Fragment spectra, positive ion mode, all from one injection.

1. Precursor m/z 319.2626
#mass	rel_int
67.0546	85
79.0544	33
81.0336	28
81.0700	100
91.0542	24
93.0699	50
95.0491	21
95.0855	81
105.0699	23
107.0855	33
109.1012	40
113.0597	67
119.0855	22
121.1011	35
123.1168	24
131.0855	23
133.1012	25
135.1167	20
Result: Composition C21H35O2+; not identified further. Confidence 1.00. It comes off at 5.9 min.
Annotated peaks: 135.1167 = C10H15+ loss of C11H20O2; 133.1012 = C10H13+ loss of C11H22O2; 131.0855 = C10H11+ loss of C11H24O2; 123.1168 = C9H15+ loss of C12H20O2; 121.1011 = C9H13+ loss of C12H22O2; 119.0855 = C9H11+; 113.0597 = C6H9O2+; 109.1012 = C8H13+; 107.0855 = C8H11+; 105.0699 = C8H9+; 95.0855 = C7H11+; 95.0491 = C6H7O+; 93.0699 = C7H9+; 91.0542 = C7H7+; 81.0700 = C6H9+; 81.0336 = C5H5O+; 79.0544 = C6H7+; 67.0546 = C5H7+

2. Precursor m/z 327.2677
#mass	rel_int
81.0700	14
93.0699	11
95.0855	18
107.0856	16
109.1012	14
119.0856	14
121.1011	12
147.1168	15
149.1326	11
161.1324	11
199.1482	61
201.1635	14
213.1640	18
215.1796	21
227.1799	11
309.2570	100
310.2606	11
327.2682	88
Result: Composition C23H35O+; not identified further. Class: Steroids and steroid derivatives. Confidence 1.00. It comes off at 5.9 min.
Annotated peaks: 327.2682 = C23H35O+ (precursor); 309.2570 = C23H33+ loss of H2O; 227.1799 = C17H23+ loss of C6H12O; 215.1796 = C16H23+ loss of C7H12O; 213.1640 = C16H21+ loss of C7H14O; 201.1635 = C15H21+ loss of C8H14O; 199.1482 = C15H19+ loss of C8H16O; 161.1324 = C12H17+ loss of C11H18O; 149.1326 = C11H17+ loss of C12H18O; 147.1168 = C11H15+ loss of C12H20O; 121.1011 = C9H13+; 119.0856 = C9H11+; 109.1012 = C8H13+; 107.0856 = C8H11+; 95.0855 = C7H11+; 93.0699 = C7H9+; 81.0700 = C6H9+

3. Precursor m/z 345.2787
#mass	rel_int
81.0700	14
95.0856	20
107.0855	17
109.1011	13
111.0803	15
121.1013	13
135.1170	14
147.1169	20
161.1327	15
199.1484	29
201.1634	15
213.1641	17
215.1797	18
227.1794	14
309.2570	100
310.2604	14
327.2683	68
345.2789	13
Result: Composition C23H37O2+; not identified further. Confidence 1.00. It comes off at 5.9 min.
Annotated peaks: 345.2789 = C23H37O2+ (precursor); 327.2683 = C23H35O+ loss of H2O; 309.2570 = C23H33+ loss of 2 H2O; 227.1794 = C17H23+ loss of C6H14O2; 215.1797 = C16H23+ loss of C7H14O2; 213.1641 = C16H21+ loss of C7H16O2; 201.1634 = C15H21+ loss of C8H16O2; 199.1484 = C15H19+ loss of C8H18O2; 161.1327 = C12H17+ loss of C11H20O2; 147.1169 = C11H15+ loss of C12H22O2; 135.1170 = C10H15+; 121.1013 = C9H13+; 111.0803 = C7H11O+; 109.1011 = C8H13+; 107.0855 = C8H11+; 95.0856 = C7H11+; 81.0700 = C6H9+

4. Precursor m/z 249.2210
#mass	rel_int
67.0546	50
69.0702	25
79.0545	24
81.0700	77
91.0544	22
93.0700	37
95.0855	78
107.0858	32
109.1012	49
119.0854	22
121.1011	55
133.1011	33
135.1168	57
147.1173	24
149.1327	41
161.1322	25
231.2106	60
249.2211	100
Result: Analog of 2,4,6-Tri-tert-butylphenol (CC(C)(C)c1cc(C(C)(C)C)c(O)c(C(C)(C)C)c1); mass difference -14.0157, -CH2. (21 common, 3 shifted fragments) That gives C17H28O ([M+H]+). Likely change: one CH2 fewer (demethylated form or lower homolog). The link is tentative. It comes off at 6.0 min.
Annotated peaks: 249.2211 = C17H29O+ (precursor); 231.2106 = C17H27+ loss of H2O; 161.1322 = C12H17+ loss of C5H12O; 149.1327 = C11H17+ loss of C6H12O; 147.1173 = C11H15+ loss of C6H14O; 135.1168 = C10H15+ loss of C7H14O; 133.1011 = C10H13+ loss of C7H16O; 121.1011 = C9H13+ loss of C8H16O; 119.0854 = C9H11+ loss of C8H18O; 109.1012 = C8H13+ loss of C9H16O; 107.0858 = C8H11+ loss of C9H18O; 95.0855 = C7H11+ loss of C10H18O; 93.0700 = C7H9+ loss of C10H20O; 91.0544 = C7H7+ loss of C10H22O; 81.0700 = C6H9+ loss of C11H20O; 79.0545 = C6H7+ loss of C11H22O; 69.0702 = C5H9+ loss of C12H20O; 67.0546 = C5H7+ loss of C12H22O

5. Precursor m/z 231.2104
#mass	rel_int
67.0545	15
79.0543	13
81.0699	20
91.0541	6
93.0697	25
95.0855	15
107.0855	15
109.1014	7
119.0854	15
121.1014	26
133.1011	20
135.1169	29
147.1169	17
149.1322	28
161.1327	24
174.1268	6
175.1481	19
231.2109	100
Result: Composition C17H27+; not identified further. Confidence 1.00. It comes off at 6.0 min.
Annotated peaks: 231.2109 = C17H27+ (precursor); 175.1481 = C13H19+ loss of C4H8; 161.1327 = C12H17+ loss of C5H10; 149.1322 = C11H17+ loss of C6H10; 147.1169 = C11H15+ loss of C6H12; 135.1169 = C10H15+ loss of C7H12; 133.1011 = C10H13+ loss of C7H14; 121.1014 = C9H13+ loss of C8H14; 119.0854 = C9H11+ loss of C8H16; 109.1014 = C8H13+ loss of C9H14; 107.0855 = C8H11+ loss of C9H16; 95.0855 = C7H11+ loss of C10H16; 93.0697 = C7H9+ loss of C10H18; 91.0541 = C7H7+ loss of C10H20; 81.0699 = C6H9+ loss of C11H18; 79.0543 = C6H7+ loss of C11H20; 67.0545 = C5H7+ loss of C12H20

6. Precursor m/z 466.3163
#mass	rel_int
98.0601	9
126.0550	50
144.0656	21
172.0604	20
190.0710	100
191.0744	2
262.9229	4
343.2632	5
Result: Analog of FA 19:2 amide of glutamic acid; mass difference +42.0106, +C2H2O. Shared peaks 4, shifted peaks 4. Formula C26H43NO6, [M+H]+. The formula is firmer than the structure. It comes off at 6.0 min.
Annotated peaks: 190.0710 = C7H12NO5+; 172.0604 = C7H10NO4+; 144.0656 = C6H10NO3+; 126.0550 = C6H8NO2+; 98.0601 = C5H8NO+

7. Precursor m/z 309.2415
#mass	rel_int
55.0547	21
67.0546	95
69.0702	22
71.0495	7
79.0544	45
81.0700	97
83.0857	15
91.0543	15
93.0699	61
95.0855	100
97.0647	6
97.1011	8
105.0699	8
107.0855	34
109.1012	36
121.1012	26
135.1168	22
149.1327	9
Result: Composition C19H33O3+; not identified further. Confidence 1.00. It comes off at 6.0 min.
Annotated peaks: 149.1327 = C11H17+ loss of C8H16O3; 135.1168 = C10H15+ loss of C9H18O3; 121.1012 = C9H13+ loss of C10H20O3; 109.1012 = C8H13+; 107.0855 = C8H11+; 105.0699 = C8H9+; 97.1011 = C7H13+; 97.0647 = C6H9O+; 95.0855 = C7H11+; 93.0699 = C7H9+; 91.0543 = C7H7+; 83.0857 = C6H11+; 81.0700 = C6H9+; 79.0544 = C6H7+; 71.0495 = C4H7O+; 69.0702 = C5H9+; 67.0546 = C5H7+; 55.0547 = C4H7+

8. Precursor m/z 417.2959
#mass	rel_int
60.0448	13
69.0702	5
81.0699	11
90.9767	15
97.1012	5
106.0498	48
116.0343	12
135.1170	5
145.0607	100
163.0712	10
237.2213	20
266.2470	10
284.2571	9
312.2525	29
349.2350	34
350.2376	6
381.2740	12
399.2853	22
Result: Likely formula C21H40N2O6 ([M+H]+, ion C21H41N2O6+). Class: Carboxylic acids and derivatives. Confidence 0.98. It comes off at 6.0 min.
Chance of each structure for C21H40N2O6 [M+H]+: 0.15 CCCCCCCCCCCCCC(O)CC(=O)NCC(=O)NC(CO)C(=O)O (in silico); 0.06 CC(C)CCCCCCCCCCC(O)CC(=O)NCC(=O)NC(CO)C(=O)O (in silico); 0.79 none of these
Annotated peaks: 399.2853 = C21H39N2O5+ loss of H2O; 381.2740 = C21H37N2O4+ loss of 2 H2O; 349.2350 = C16H33N2O6+ loss of C5H8; 312.2525 = C18H34NO3+ loss of C3H7NO3; 284.2571 = C17H34NO2+ loss of C4H7NO4; 266.2470 = C17H32NO+ loss of C4H9NO5; 237.2213 = C16H29O+ loss of C5H12N2O5; 163.0712 = C5H11N2O4+; 145.0607 = C5H9N2O3+; 135.1170 = C10H15+; 116.0343 = C4H6NO3+; 106.0498 = C3H8NO3+; 97.1012 = C7H13+; 81.0699 = C6H9+; 69.0702 = C5H9+; 60.0448 = C2H6NO+

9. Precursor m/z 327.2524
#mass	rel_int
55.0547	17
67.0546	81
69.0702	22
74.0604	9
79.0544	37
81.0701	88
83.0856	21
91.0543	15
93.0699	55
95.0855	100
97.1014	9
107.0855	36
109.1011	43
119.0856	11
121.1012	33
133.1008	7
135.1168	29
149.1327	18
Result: Likely formula C19H34O4 ([M+H]+, ion C19H35O4+). Class: Fatty Acyls. Confidence 0.79. It comes off at 6.0 min.
Chance of each structure for C19H34O4 [M+H]+: 0.30 Avocadyne Acetate, C#CCCCCCCCCCCCC(O)CC(O)COC(C)=O; 0.05 1,2-dihydroxyheptadec-16-yn-4-yl acetate, C#CCCCCCCCCCCCC(CC(O)CO)OC(C)=O; 0.65 none of these
Annotated peaks: 149.1327 = C11H17+ loss of C8H18O4; 135.1168 = C10H15+ loss of C9H20O4; 133.1008 = C10H13+ loss of C9H22O4; 121.1012 = C9H13+; 119.0856 = C9H11+; 109.1011 = C8H13+; 107.0855 = C8H11+; 97.1014 = C7H13+; 95.0855 = C7H11+; 93.0699 = C7H9+; 91.0543 = C7H7+; 83.0856 = C6H11+; 81.0701 = C6H9+; 79.0544 = C6H7+; 69.0702 = C5H9+; 67.0546 = C5H7+; 55.0547 = C4H7+

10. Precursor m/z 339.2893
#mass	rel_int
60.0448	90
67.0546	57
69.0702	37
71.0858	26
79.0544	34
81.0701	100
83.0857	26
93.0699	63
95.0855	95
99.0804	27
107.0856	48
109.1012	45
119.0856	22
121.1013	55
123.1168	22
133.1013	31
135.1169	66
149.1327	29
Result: Composition C21H39O3+; not identified further. Confidence 1.00. It comes off at 6.1 min.
Annotated peaks: 149.1327 = C11H17+ loss of C10H22O3; 135.1169 = C10H15+; 133.1013 = C10H13+; 123.1168 = C9H15+; 121.1013 = C9H13+; 119.0856 = C9H11+; 109.1012 = C8H13+; 107.0856 = C8H11+; 99.0804 = C6H11O+; 95.0855 = C7H11+; 93.0699 = C7H9+; 83.0857 = C6H11+; 81.0701 = C6H9+; 79.0544 = C6H7+; 71.0858 = C5H11+; 69.0702 = C5H9+; 67.0546 = C5H7+

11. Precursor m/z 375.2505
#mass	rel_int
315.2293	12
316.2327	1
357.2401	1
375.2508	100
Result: Likely formula C21H36O4 ([M+Na]+, ion C21H36NaO4+). Confidence 0.93. It comes off at 6.1 min.
Annotated peaks: 375.2508 = C21H36NaO4+ (precursor); 357.2401 = C21H34NaO3+ loss of H2O; 315.2293 = C19H32NaO2+ loss of C2H4O2

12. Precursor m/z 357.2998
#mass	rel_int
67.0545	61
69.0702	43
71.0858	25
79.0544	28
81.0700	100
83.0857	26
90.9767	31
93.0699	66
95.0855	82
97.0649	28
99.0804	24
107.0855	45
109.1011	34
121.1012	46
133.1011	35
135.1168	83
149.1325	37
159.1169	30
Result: Lipid MG 18:1 (C21H40O4, [M+H]+); chains and positions are not fixed. Confidence 0.92. It comes off at 6.1 min.
Annotated peaks: 159.1169 = C12H15+ loss of C9H26O4; 149.1325 = C11H17+; 135.1168 = C10H15+; 133.1011 = C10H13+; 121.1012 = C9H13+; 109.1011 = C8H13+; 107.0855 = C8H11+; 99.0804 = C6H11O+; 97.0649 = C6H9O+; 95.0855 = C7H11+; 93.0699 = C7H9+; 83.0857 = C6H11+; 81.0700 = C6H9+; 79.0544 = C6H7+; 71.0858 = C5H11+; 69.0702 = C5H9+; 67.0545 = C5H7+

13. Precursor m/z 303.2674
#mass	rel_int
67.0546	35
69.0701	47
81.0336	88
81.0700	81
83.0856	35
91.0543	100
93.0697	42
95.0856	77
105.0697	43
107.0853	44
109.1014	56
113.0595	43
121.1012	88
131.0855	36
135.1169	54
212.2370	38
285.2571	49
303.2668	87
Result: Composition C21H35O+; not identified further. Confidence 1.00. It comes off at 6.1 min.
Chance of each structure for C21H34O [M+H]+: 0.11 2-[(8Z,11Z)-heptadeca-8,11-dienyl]furan, CCCCCC=CCC=CCCCCCCCc1ccco1; 0.89 none of these
Annotated peaks: 303.2668 = C21H35O+ (precursor); 285.2571 = C21H33+ loss of H2O; 135.1169 = C10H15+ loss of C11H20O; 131.0855 = C10H11+ loss of C11H24O; 121.1012 = C9H13+ loss of C12H22O; 109.1014 = C8H13+ loss of C13H22O; 107.0853 = C8H11+ loss of C13H24O; 105.0697 = C8H9+ loss of C13H26O; 95.0856 = C7H11+; 93.0697 = C7H9+; 91.0543 = C7H7+; 83.0856 = C6H11+; 81.0700 = C6H9+; 81.0336 = C5H5O+; 69.0701 = C5H9+; 67.0546 = C5H7+

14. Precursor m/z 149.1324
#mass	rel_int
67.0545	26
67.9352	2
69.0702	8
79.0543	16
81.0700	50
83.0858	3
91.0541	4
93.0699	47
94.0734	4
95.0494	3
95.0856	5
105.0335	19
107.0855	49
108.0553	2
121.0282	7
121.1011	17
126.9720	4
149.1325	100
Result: Composition C11H17+; not identified further. Possibly formed in the source. Confidence 1.00. Possibly an in-source product of scan 10. It comes off at 6.1 min.
Annotated peaks: 149.1325 = C11H17+ (precursor); 121.1011 = C9H13+ loss of C2H4; 107.0855 = C8H11+ loss of C3H6; 95.0856 = C7H11+ loss of C4H6; 93.0699 = C7H9+ loss of C4H8; 91.0541 = C7H7+ loss of C4H10; 83.0858 = C6H11+ loss of C5H6; 81.0700 = C6H9+ loss of C5H8; 79.0543 = C6H7+ loss of C5H10; 69.0702 = C5H9+ loss of C6H8; 67.0545 = C5H7+ loss of C6H10

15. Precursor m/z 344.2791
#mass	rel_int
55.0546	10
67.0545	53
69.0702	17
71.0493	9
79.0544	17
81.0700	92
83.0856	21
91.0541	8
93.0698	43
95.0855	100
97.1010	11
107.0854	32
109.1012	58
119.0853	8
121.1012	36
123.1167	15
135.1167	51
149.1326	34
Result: Likely formula C19H34O4 ([M+NH4]+, ion C19H38NO4+). Confidence 0.98. It comes off at 6.1 min.
Annotated peaks: 149.1326 = C11H17+ loss of C8H21NO4; 135.1167 = C10H15+; 123.1167 = C9H15+; 121.1012 = C9H13+; 119.0853 = C9H11+; 109.1012 = C8H13+; 107.0854 = C8H11+; 97.1010 = C7H13+; 95.0855 = C7H11+; 93.0698 = C7H9+; 91.0541 = C7H7+; 83.0856 = C6H11+; 81.0700 = C6H9+; 79.0544 = C6H7+; 71.0493 = C4H7O+; 69.0702 = C5H9+; 67.0545 = C5H7+; 55.0546 = C4H7+

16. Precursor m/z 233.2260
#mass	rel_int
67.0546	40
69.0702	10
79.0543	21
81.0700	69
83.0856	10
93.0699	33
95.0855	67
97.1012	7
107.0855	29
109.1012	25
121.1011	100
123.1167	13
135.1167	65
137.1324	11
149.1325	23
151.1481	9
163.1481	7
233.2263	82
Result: Composition C17H29+; not identified further. Confidence 1.00. It comes off at 6.2 min.
Annotated peaks: 233.2263 = C17H29+ (precursor); 163.1481 = C12H19+ loss of C5H10; 151.1481 = C11H19+ loss of C6H10; 149.1325 = C11H17+ loss of C6H12; 137.1324 = C10H17+ loss of C7H12; 135.1167 = C10H15+ loss of C7H14; 123.1167 = C9H15+ loss of C8H14; 121.1011 = C9H13+ loss of C8H16; 109.1012 = C8H13+ loss of C9H16; 107.0855 = C8H11+ loss of C9H18; 97.1012 = C7H13+ loss of C10H16; 95.0855 = C7H11+ loss of C10H18; 93.0699 = C7H9+ loss of C10H20; 83.0856 = C6H11+ loss of C11H18; 81.0700 = C6H9+ loss of C11H20; 79.0543 = C6H7+ loss of C11H22; 69.0702 = C5H9+ loss of C12H20; 67.0546 = C5H7+ loss of C12H22

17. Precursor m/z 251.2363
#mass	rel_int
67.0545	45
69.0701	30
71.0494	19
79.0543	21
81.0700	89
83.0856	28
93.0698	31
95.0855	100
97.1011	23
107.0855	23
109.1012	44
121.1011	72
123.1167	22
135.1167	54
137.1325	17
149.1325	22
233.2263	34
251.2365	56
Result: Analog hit: FA 18:1 | [M+H-H2O]+ | delta -14.0157 | -CH2. 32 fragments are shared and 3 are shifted. That gives C17H31O+. It comes off at 6.2 min.
Annotated peaks: 251.2365 = C17H31O+ (precursor); 233.2263 = C17H29+ loss of H2O; 149.1325 = C11H17+ loss of C6H14O; 137.1325 = C10H17+ loss of C7H14O; 135.1167 = C10H15+ loss of C7H16O; 123.1167 = C9H15+ loss of C8H16O; 121.1011 = C9H13+ loss of C8H18O; 109.1012 = C8H13+ loss of C9H18O; 107.0855 = C8H11+ loss of C9H20O; 97.1011 = C7H13+ loss of C10H18O; 95.0855 = C7H11+ loss of C10H20O; 93.0698 = C7H9+ loss of C10H22O; 83.0856 = C6H11+ loss of C11H20O; 81.0700 = C6H9+ loss of C11H22O; 79.0543 = C6H7+ loss of C11H24O; 71.0494 = C4H7O+ loss of C13H24; 69.0701 = C5H9+ loss of C12H22O; 67.0545 = C5H7+ loss of C12H24O

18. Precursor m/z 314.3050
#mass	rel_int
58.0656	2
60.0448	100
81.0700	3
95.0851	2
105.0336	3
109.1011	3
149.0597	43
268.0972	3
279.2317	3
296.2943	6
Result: Composition C19H40NO2+; not identified further. Confidence 0.98. It comes off at 6.2 min.
Annotated peaks: 296.2943 = C19H38NO+ loss of H2O; 60.0448 = C2H6NO+

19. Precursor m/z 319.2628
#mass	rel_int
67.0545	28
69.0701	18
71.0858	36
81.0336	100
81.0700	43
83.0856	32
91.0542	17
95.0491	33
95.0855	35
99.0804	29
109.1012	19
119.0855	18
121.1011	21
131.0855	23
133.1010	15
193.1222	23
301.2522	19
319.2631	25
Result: Composition C21H35O2+; not identified further. Confidence 0.99. It comes off at 6.2 min.
Annotated peaks: 319.2631 = C21H35O2+ (precursor); 301.2522 = C21H33O+ loss of H2O; 193.1222 = C12H17O2+ loss of C9H18; 133.1010 = C10H13+ loss of C11H22O2; 131.0855 = C10H11+ loss of C11H24O2; 121.1011 = C9H13+ loss of C12H22O2; 119.0855 = C9H11+; 109.1012 = C8H13+; 99.0804 = C6H11O+; 95.0855 = C7H11+; 95.0491 = C6H7O+; 91.0542 = C7H7+; 83.0856 = C6H11+; 81.0700 = C6H9+; 81.0336 = C5H5O+; 71.0858 = C5H11+; 69.0701 = C5H9+; 67.0545 = C5H7+

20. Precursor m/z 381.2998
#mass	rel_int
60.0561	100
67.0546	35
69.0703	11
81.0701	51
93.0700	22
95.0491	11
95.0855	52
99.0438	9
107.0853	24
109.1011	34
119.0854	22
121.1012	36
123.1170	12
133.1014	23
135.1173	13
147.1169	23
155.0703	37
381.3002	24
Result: Composition C23H41O4+; not identified further. Confidence 1.00. It comes off at 6.2 min.
Annotated peaks: 381.3002 = C23H41O4+ (precursor); 155.0703 = C8H11O3+; 147.1169 = C11H15+; 135.1173 = C10H15+; 133.1014 = C10H13+; 123.1170 = C9H15+; 121.1012 = C9H13+; 119.0854 = C9H11+; 109.1011 = C8H13+; 107.0853 = C8H11+; 99.0438 = C5H7O2+; 95.0855 = C7H11+; 95.0491 = C6H7O+; 93.0700 = C7H9+; 81.0701 = C6H9+; 69.0703 = C5H9+; 67.0546 = C5H7+

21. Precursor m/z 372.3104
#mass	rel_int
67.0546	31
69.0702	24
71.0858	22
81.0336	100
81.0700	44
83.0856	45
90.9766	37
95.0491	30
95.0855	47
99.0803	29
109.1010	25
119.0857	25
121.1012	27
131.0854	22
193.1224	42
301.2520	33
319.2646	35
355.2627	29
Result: Likely formula C21H38O4 ([M+NH4]+, ion C21H42NO4+). Confidence 0.95. It comes off at 6.2 min.
Annotated peaks: 319.2646 = C21H35O2+ loss of 2 H2O + NH3; 301.2520 = C21H33O+ loss of H9NO3; 193.1224 = C12H17O2+ loss of C9H25NO2; 131.0854 = C10H11+; 121.1012 = C9H13+; 119.0857 = C9H11+; 109.1010 = C8H13+; 99.0803 = C6H11O+; 95.0855 = C7H11+; 95.0491 = C6H7O+; 83.0856 = C6H11+; 81.0700 = C6H9+; 81.0336 = C5H5O+; 71.0858 = C5H11+; 69.0702 = C5H9+; 67.0546 = C5H7+

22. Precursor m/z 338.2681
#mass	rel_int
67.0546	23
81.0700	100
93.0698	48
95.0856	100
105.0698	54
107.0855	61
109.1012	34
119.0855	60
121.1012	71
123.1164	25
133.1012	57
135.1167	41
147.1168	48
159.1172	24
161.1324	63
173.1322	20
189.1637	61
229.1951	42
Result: Composition C20H36NO3+; not identified further. Confidence 1.00. It comes off at 6.3 min.
Annotated peaks: 229.1951 = C17H25+ loss of C3H11NO3; 189.1637 = C14H21+ loss of C6H15NO3; 173.1322 = C13H17+ loss of C7H19NO3; 161.1324 = C12H17+ loss of C8H19NO3; 159.1172 = C12H15+ loss of C8H21NO3; 147.1168 = C11H15+ loss of C9H21NO3; 135.1167 = C10H15+; 133.1012 = C10H13+; 123.1164 = C9H15+; 121.1012 = C9H13+; 119.0855 = C9H11+; 109.1012 = C8H13+; 107.0855 = C8H11+; 105.0698 = C8H9+; 95.0856 = C7H11+; 93.0698 = C7H9+; 81.0700 = C6H9+; 67.0546 = C5H7+

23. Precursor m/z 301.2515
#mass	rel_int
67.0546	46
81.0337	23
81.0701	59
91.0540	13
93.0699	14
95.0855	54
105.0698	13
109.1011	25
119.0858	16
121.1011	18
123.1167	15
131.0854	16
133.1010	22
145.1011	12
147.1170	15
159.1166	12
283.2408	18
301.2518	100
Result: Composition C21H33O+; not identified further. Confidence 0.99. Possibly an in-source product of scan 21. It comes off at 6.3 min.
Annotated peaks: 301.2518 = C21H33O+ (precursor); 283.2408 = C21H31+ loss of H2O; 159.1166 = C12H15+ loss of C9H18O; 147.1170 = C11H15+ loss of C10H18O; 145.1011 = C11H13+ loss of C10H20O; 133.1010 = C10H13+ loss of C11H20O; 131.0854 = C10H11+ loss of C11H22O; 123.1167 = C9H15+ loss of C12H18O; 121.1011 = C9H13+ loss of C12H20O; 119.0858 = C9H11+ loss of C12H22O; 109.1011 = C8H13+ loss of C13H20O; 105.0698 = C8H9+ loss of C13H24O; 95.0855 = C7H11+; 93.0699 = C7H9+; 91.0540 = C7H7+; 81.0701 = C6H9+; 81.0337 = C5H5O+; 67.0546 = C5H7+

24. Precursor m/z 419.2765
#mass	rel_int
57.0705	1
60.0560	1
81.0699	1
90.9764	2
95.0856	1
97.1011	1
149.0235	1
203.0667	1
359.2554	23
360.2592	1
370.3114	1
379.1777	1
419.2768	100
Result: Likely formula C23H40O5 ([M+Na]+, ion C23H40NaO5+). Confidence 0.94. It comes off at 6.3 min.
Chance of each structure for C23H40O5 [M+Na]+: 0.04 CCCCCC=CCC=CCCCCCCCC(=O)C(O)C(O)COC(C)=O; 0.03 C=CCCCCCCCC(OC(C)=O)C1CC(OC(C)=O)C(CCCCC)O1; 0.03 CC(=O)OCC(O)CC(=O)CCCCCCCC=CCC=CCCCCCO (in silico); 0.90 none of these
Annotated peaks: 419.2768 = C23H40NaO5+ (precursor); 359.2554 = C21H36NaO3+ loss of C2H4O2; 81.0699 = C6H9+

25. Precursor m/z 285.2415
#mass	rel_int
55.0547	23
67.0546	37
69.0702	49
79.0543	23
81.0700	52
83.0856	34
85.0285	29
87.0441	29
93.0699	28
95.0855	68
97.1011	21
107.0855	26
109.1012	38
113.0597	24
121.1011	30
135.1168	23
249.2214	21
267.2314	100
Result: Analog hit: FA 16:1 | [M+H]+ | delta +30.0106 | +CH2O. 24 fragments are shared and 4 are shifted. Likely C17H32O3, observed as [M+H]+. The scaffold is a hypothesis. It comes off at 6.3 min.
Annotated peaks: 267.2314 = C17H31O2+ loss of H2O; 249.2214 = C17H29O+ loss of 2 H2O; 135.1168 = C10H15+ loss of C7H18O3; 121.1011 = C9H13+ loss of C8H20O3; 113.0597 = C6H9O2+ loss of C11H24O; 109.1012 = C8H13+ loss of C9H20O3; 107.0855 = C8H11+ loss of C9H22O3; 97.1011 = C7H13+ loss of C10H20O3; 95.0855 = C7H11+ loss of C10H22O3; 93.0699 = C7H9+ loss of C10H24O3; 87.0441 = C4H7O2+ loss of C13H26O; 83.0856 = C6H11+; 81.0700 = C6H9+; 79.0543 = C6H7+; 69.0702 = C5H9+; 67.0546 = C5H7+; 55.0547 = C4H7+

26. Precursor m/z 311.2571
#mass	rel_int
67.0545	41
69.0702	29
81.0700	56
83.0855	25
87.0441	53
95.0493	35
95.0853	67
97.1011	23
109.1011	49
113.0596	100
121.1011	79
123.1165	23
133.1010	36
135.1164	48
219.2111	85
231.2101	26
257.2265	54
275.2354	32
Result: Composition C19H35O3+; not identified further. Confidence 1.00. It comes off at 6.3 min.
Annotated peaks: 257.2265 = C19H29+ loss of 3 H2O; 231.2101 = C17H27+ loss of C2H8O3; 219.2111 = C16H27+ loss of C3H8O3; 135.1164 = C10H15+ loss of C9H20O3; 133.1010 = C10H13+ loss of C9H22O3; 123.1165 = C9H15+ loss of C10H20O3; 121.1011 = C9H13+ loss of C10H22O3; 113.0596 = C6H9O2+ loss of C13H26O; 109.1011 = C8H13+; 97.1011 = C7H13+; 95.0853 = C7H11+; 95.0493 = C6H7O+; 87.0441 = C4H7O2+; 83.0855 = C6H11+; 81.0700 = C6H9+; 69.0702 = C5H9+; 67.0545 = C5H7+

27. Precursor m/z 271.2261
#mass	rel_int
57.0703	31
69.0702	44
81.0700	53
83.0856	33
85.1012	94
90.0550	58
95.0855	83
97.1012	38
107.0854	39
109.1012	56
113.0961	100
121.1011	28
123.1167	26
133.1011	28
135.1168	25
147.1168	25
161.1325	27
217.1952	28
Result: Likely formula C16H30O3 ([M+H]+, ion C16H31O3+). Class: Fatty Acyls. Confidence 0.94. It comes off at 6.3 min.
Chance of each structure for C16H30O3 [M+H]+: 0.30 10-keto palmitic acid, CCCCCCC(=O)CCCCCCCCC(=O)O; 0.70 none of these
Annotated peaks: 217.1952 = C16H25+ loss of 3 H2O; 147.1168 = C11H15+ loss of C5H16O3; 135.1168 = C10H15+ loss of C6H16O3; 133.1011 = C10H13+ loss of C6H18O3; 123.1167 = C9H15+ loss of C7H16O3; 121.1011 = C9H13+ loss of C7H18O3; 113.0961 = C7H13O+ loss of C9H18O2; 109.1012 = C8H13+ loss of C8H18O3; 107.0854 = C8H11+ loss of C8H20O3; 97.1012 = C7H13+ loss of C9H18O3; 95.0855 = C7H11+ loss of C9H20O3; 85.1012 = C6H13+ loss of C10H18O3; 83.0856 = C6H11+ loss of C10H20O3; 81.0700 = C6H9+ loss of C10H22O3; 69.0702 = C5H9+; 57.0703 = C4H9+

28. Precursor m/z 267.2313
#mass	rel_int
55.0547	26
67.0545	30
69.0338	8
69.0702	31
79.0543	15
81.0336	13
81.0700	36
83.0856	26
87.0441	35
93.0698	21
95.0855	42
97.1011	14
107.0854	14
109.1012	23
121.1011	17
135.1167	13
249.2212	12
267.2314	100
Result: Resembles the [M+H-H2O]+ spectrum of FA 18:1 (m/z 265.2526); the precursor differs by +O -CH2. 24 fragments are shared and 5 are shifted. That gives C17H31O2+. The link is tentative. May be an in-source fragment of scan 25. It comes off at 6.4 min.
Annotated peaks: 267.2314 = C17H31O2+ (precursor); 249.2212 = C17H29O+ loss of H2O; 135.1167 = C10H15+ loss of C7H16O2; 121.1011 = C9H13+ loss of C8H18O2; 109.1012 = C8H13+ loss of C9H18O2; 107.0854 = C8H11+ loss of C9H20O2; 97.1011 = C7H13+ loss of C10H18O2; 95.0855 = C7H11+ loss of C10H20O2; 93.0698 = C7H9+ loss of C10H22O2; 87.0441 = C4H7O2+ loss of C13H24; 83.0856 = C6H11+ loss of C11H20O2; 81.0700 = C6H9+ loss of C11H22O2; 81.0336 = C5H5O+ loss of C12H26O; 79.0543 = C6H7+ loss of C11H24O2; 69.0702 = C5H9+ loss of C12H22O2; 69.0338 = C4H5O+ loss of C13H26O; 67.0545 = C5H7+; 55.0547 = C4H7+

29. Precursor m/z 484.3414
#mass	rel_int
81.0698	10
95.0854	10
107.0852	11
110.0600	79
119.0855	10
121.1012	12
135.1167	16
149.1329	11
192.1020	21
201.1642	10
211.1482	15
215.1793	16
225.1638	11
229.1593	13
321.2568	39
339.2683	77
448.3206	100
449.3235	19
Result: Level 3: related to the [M+H]+ ion of Phe-DCA, CC(CCC(=O)NC(Cc1ccccc1)C(=O)O)C1CCC2C3CCC4CC(O)CCC4(C)C3CC(O)C12C, with -C3H4O (-56.0262 Da). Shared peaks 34, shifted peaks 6. That gives C30H45NO4 ([M+H]+). Treat the relationship as a lead only. It comes off at 6.4 min.
Annotated peaks: 448.3206 = C30H42NO2+ loss of 2 H2O; 339.2683 = C24H35O+ loss of C6H11NO3; 321.2568 = C24H33+ loss of C6H13NO4; 229.1593 = C16H21O+; 225.1638 = C17H21+; 215.1793 = C16H23+; 211.1482 = C16H19+; 201.1642 = C15H21+; 192.1020 = C11H14NO2+; 149.1329 = C11H17+; 135.1167 = C10H15+; 121.1012 = C9H13+; 119.0855 = C9H11+; 110.0600 = C6H8NO+; 107.0852 = C8H11+; 95.0854 = C7H11+; 81.0698 = C6H9+

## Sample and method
Organism: Homo sapiens
Instrument: Q Exactive
Study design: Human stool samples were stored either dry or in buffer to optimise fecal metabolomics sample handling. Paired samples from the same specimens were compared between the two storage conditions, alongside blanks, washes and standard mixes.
Method: C18 RP UHPLC positive, Q Exactive
Treatment: stored dry (no buffer)
Material: stool
Data set: Neurogerm Core buffer-stored samples.
Repository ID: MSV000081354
